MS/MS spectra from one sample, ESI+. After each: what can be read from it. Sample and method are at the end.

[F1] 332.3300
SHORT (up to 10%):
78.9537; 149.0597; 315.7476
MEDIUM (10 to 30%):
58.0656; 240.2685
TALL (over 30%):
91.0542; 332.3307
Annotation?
Benzyl-dimethyl-tetradecylammonium, CCCCCCCCCCCCCC[N+](C)(C)Cc1ccccc1 or a close isomer (C23H42N, [M]+). (p = 0.96). Eluted at 18.8 min.
Possible structures for C23H42N [M]+ (probability): 96% Benzyl-dimethyl-tetradecylammonium, CCCCCCCCCCCCCC[N+](C)(C)Cc1ccccc1; 4% other
Peaks: 332.3307 C23H42N+ (precursor); 240.2685 C16H34N+ (C7H8 lost); 91.0542 C7H7+; 58.0656 C3H8N+

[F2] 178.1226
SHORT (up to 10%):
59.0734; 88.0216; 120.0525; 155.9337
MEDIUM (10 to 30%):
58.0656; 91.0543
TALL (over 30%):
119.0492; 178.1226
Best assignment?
The ion is C11H16NO+. Class: Benzene and substituted derivatives. (p = 1.00). Eluted at 19.0 min.
Possible structures for C11H16NO [M]+ (probability): 34% (3-formylphenyl)methyl-trimethylazanium, C[N+](C)(C)Cc1cccc(C=O)c1; 27% (2-formylphenyl)methyl-trimethylazanium, C[N+](C)(C)Cc1ccccc1C=O; 16% trimethyl(phenacyl)azanium, C[N+](C)(C)CC(=O)c1ccccc1; 4% (4-formylphenyl)methyl-trimethylazanium, C[N+](C)(C)Cc1ccc(C=O)cc1; 19% other
Peaks: 178.1226 C11H16NO+ (precursor); 119.0492 C8H7O+ (C3H9N lost); 91.0543 C7H7+ (C4H9NO lost); 58.0656 C3H8N+

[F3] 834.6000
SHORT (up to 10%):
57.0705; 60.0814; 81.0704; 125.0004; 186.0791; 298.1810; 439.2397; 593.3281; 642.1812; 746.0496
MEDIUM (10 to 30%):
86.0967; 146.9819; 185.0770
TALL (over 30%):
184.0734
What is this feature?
[M+H]+ of PC 40:6, C48H84NO8P. (p = 0.94). Eluted at 18.7 min.
Peaks: 184.0734 C5H15NO4P+; 86.0967 C5H12N+

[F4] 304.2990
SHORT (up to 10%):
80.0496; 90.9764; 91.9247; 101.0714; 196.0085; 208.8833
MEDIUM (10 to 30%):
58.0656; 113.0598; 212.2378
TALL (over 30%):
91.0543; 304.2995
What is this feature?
Benzododecinium, CCCCCCCCCCCC[N+](C)(C)Cc1ccccc1 or a close isomer (C21H38N, [M]+). (p = 0.99). Eluted at 18.8 min.
Possible structures for C21H38N [M]+ (probability): 99% Benzododecinium, CCCCCCCCCCCC[N+](C)(C)Cc1ccccc1; 1% other
Peaks: 304.2995 C21H38N+ (precursor); 212.2378 C14H30N+ (C7H8 lost); 91.0543 C7H7+; 80.0496 C5H6N+; 58.0656 C3H8N+

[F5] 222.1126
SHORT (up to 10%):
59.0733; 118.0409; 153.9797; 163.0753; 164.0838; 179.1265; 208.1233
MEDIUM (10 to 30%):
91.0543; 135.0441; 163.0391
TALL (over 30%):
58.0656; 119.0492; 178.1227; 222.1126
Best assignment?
The ion is C12H16NO3+. (p = 1.00). Eluted at 18.8 min.
Possible structures for C12H16NO3 [M]+ (probability): 9% C[N+](C)(C)CC(=O)c1ccc(C(=O)O)cc1 (in silico); 7% C[N+](C)(C)C(C(=O)O)C(=O)c1ccccc1 (in silico); 84% other
Peaks: 222.1126 C12H16NO3+ (precursor); 178.1227 C11H16NO+ (CO2 lost); 163.0753 C10H11O2+ (C2H5NO lost); 163.0391 C9H7O3+ (C3H9N lost); 135.0441 C8H7O2+ (C4H9NO lost); 119.0492 C8H7O+; 91.0543 C7H7+; 58.0656 C3H8N+

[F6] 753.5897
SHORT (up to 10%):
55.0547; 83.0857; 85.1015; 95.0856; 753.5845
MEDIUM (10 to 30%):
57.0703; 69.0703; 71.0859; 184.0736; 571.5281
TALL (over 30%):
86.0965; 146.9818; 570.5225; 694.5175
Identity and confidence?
[M+Na]+ of SM 36:1;O2, C41H83N2O6P. (p = 0.92). Eluted at 18.8 min.
Peaks: 753.5845 C41H83N2NaO6P+ (precursor); 694.5175 C38H74NNaO6P+ (C3H9N lost); 146.9818 C2H5NaO4P+; 95.0856 C7H11+; 86.0965 C5H12N+; 85.1015 C6H13+; 83.0857 C6H11+; 71.0859 C5H11+; 69.0703 C5H9+; 57.0703 C4H9+; 55.0547 C4H7+

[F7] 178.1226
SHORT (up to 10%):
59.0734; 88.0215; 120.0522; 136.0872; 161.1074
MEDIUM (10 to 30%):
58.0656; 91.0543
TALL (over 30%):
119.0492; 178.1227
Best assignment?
The ion is C11H16NO+. (p = 1.00). Eluted at 18.8 min.
Possible structures for C11H16NO [M]+ (probability): 18% (3-formylphenyl)methyl-trimethylazanium, C[N+](C)(C)Cc1cccc(C=O)c1; 18% (2-formylphenyl)methyl-trimethylazanium, C[N+](C)(C)Cc1ccccc1C=O; 16% trimethyl(phenacyl)azanium, C[N+](C)(C)CC(=O)c1ccccc1; 4% (4-formylphenyl)methyl-trimethylazanium, C[N+](C)(C)Cc1ccc(C=O)cc1; 44% other
Peaks: 178.1227 C11H16NO+ (precursor); 119.0492 C8H7O+ (C3H9N lost); 91.0543 C7H7+ (C4H9NO lost); 58.0656 C3H8N+

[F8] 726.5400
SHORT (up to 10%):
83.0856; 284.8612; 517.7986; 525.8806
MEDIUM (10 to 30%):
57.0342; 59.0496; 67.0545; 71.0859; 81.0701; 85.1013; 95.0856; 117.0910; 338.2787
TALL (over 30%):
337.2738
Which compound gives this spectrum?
The ion is C41H77NO7P+. Class: Glycerophospholipids. (p = 1.00). Eluted at 18.9 min.
Peaks: 337.2738 C21H37O3+; 117.0910 C6H13O2+; 95.0856 C7H11+; 85.1013 C6H13+; 83.0856 C6H11+; 81.0701 C6H9+; 71.0859 C5H11+; 67.0545 C5H7+; 59.0496 C3H7O+; 57.0342 C3H5O+

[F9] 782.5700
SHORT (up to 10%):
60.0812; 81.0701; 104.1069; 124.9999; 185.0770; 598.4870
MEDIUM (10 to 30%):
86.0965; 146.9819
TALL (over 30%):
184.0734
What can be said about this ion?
The ion is C42H82NNaO8P+. Class: Glycerophospholipids. (p = 0.95). Eluted at 19.0 min.
Peaks: 146.9819 C2H5NaO4P+; 86.0965 C5H12N+

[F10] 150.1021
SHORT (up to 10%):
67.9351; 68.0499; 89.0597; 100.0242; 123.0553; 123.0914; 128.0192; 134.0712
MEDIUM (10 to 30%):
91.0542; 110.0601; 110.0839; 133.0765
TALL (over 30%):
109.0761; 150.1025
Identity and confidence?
The ion is C8H12N3+. (p = 1.00). Eluted at 19.0 min.
Peaks: 150.1025 C8H12N3+ (precursor); 134.0712 C7H8N3+ (CH4 lost); 133.0765 C8H9N2+ (NH3 lost); 123.0914 C7H11N2+ (HCN lost); 109.0761 C6H9N2+ (C2H3N lost); 91.0542 C7H7+ (CH5N3 lost); 68.0499 C4H6N+ (C4H6N2 lost)

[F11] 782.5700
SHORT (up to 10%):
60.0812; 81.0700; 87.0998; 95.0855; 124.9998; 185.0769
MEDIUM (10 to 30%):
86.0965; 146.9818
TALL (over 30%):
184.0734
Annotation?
The ion is C42H82NNaO8P+. Class: Glycerophospholipids. (p = 0.95). Eluted at 18.8 min.
Peaks: 146.9818 C2H5NaO4P+; 86.0965 C5H12N+

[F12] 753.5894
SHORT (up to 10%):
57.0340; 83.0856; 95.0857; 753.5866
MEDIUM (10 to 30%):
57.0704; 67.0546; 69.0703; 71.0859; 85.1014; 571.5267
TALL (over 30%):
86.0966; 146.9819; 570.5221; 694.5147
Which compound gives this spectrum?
[M+Na]+ of SM 36:1;O2, C41H83N2O6P. (p = 0.90). Eluted at 19.0 min.
Peaks: 753.5866 C41H83N2NaO6P+ (precursor); 694.5147 C38H74NNaO6P+ (C3H9N lost); 146.9819 C2H5NaO4P+; 95.0857 C7H11+; 86.0966 C5H12N+; 85.1014 C6H13+; 83.0856 C6H11+; 71.0859 C5H11+; 69.0703 C5H9+; 67.0546 C5H7+; 57.0704 C4H9+; 57.0340 C3H5O+

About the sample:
Acquired on: Q-Exactive plus
Run type: pooled QC
Project: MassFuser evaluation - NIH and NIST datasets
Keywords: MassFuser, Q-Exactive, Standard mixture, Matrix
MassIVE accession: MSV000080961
